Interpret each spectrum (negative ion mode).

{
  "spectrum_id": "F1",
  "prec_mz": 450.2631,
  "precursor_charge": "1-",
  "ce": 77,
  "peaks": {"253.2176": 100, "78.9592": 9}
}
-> Level 3: LPE 16:1 | C21H42NO7P | [M-H]-. tR 1.8 min.
Annotated peaks: 253.2176 = C16H29O2-; 78.9592 = O3P-

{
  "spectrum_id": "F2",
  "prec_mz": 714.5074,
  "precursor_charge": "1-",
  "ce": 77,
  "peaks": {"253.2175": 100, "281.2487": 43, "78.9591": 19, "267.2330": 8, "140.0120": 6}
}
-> Level 3: PE 16:1_18:1 | C39H74NO8P | [M-H]-. Chain lengths come from the fragments; sn-positions and double-bond positions are open. tR 1.8 min.
Annotated peaks: 281.2487 = C18H33O2-; 267.2330 = C17H31O2-; 253.2175 = C16H29O2-; 140.0120 = C2H7NO4P-; 78.9591 = O3P-

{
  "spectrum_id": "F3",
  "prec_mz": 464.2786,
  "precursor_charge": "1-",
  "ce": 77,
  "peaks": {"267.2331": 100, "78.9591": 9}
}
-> lysophosphatidylethanolamine; LPE 17:1; C22H44NO7P; [M-H]-. tR 1.8 min.
Annotated peaks: 267.2331 = C17H31O2-; 78.9591 = O3P-

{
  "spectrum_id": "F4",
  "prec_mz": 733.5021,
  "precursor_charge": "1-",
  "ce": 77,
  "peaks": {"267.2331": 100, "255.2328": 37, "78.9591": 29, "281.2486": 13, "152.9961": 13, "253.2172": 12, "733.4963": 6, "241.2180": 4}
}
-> [M-H]- of PG 16:0_17:1, C39H75O10P (rule-based lipid annotation). tR 1.8 min.
Annotated peaks: 733.4963 = precursor; 281.2486 = C18H33O2-; 267.2331 = C17H31O2-; 255.2328 = C16H31O2-; 253.2172 = C16H29O2-; 241.2180 = C15H29O2-; 152.9961 = C3H6O5P-; 78.9591 = O3P-

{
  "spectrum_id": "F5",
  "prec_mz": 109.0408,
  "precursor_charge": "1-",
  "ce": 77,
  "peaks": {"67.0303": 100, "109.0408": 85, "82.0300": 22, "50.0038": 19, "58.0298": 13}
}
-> Likely formula C5H6N2O ([M-H]-, ion C5H5N2O-). tR 1.8 min.
Structure candidates for C5H6N2O [M-H]-, most likely first: N-[(Z)-2-cyanoethenyl]acetamide, CC(=O)NC=CC#N: 36%; N-(1-cyanoethenyl)acetamide, C=C(C#N)NC(C)=O: 12%; 1-Acetylimidazole, CC(=O)n1ccnc1: 4%; something else: 48%
Annotated peaks: 109.0408 = precursor; 82.0300 = C4H4NO-; 67.0303 = C3H3N2-; 50.0038 = C3N-

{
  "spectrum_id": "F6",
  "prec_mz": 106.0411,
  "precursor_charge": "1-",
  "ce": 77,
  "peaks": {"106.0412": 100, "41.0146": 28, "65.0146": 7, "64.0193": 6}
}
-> Likely formula C5H5N3 ([M-H]-, ion C5H4N3-). tR 1.8 min.
Structure candidates for C5H5N3 [M-H]-, most likely first: 5-ethynyl-1H-imidazol-2-amine, C#Cc1cnc(N)[nH]1: 11%; CC(CC#N)=NC#N (in silico): 4%; something else: 85%
Annotated peaks: 106.0412 = precursor; 65.0146 = C3HN2-; 64.0193 = C4H2N-

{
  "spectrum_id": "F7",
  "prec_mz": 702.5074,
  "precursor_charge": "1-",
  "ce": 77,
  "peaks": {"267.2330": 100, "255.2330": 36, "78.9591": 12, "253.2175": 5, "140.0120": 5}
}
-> [M-H]- of PE 16:0_17:1, C38H74NO8P (rule-based lipid annotation). tR 1.8 min.
Annotated peaks: 267.2330 = C17H31O2-; 255.2330 = C16H31O2-; 253.2175 = C16H29O2-; 140.0120 = C2H7NO4P-; 78.9591 = O3P-

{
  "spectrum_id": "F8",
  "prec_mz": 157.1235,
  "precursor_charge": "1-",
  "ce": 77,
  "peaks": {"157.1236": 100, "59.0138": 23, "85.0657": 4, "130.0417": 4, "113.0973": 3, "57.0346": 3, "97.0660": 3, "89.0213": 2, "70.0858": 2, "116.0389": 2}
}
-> Ion formula C9H17O2-; adduct and structure open. Possibly formed in the source. tR 1.8 min.
Annotated peaks: 157.1236 = precursor; 113.0973 = C7H13O-; 97.0660 = C6H9O-; 85.0657 = C5H9O-; 59.0138 = C2H3O2-; 57.0346 = C3H5O-

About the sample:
Organism or sample type: Escherichia coli
Acquired on: Thermo Orbitrap Exploris 240
Preparation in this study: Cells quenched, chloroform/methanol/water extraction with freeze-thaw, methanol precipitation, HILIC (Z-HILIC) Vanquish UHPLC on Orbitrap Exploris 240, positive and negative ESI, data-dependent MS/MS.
Strain: clinical isolate
Time: 2 h
Material: bacterial cell pellet
Dose: 4x MIC
Sample: sample source: E coli bacteria medium supernatant
Data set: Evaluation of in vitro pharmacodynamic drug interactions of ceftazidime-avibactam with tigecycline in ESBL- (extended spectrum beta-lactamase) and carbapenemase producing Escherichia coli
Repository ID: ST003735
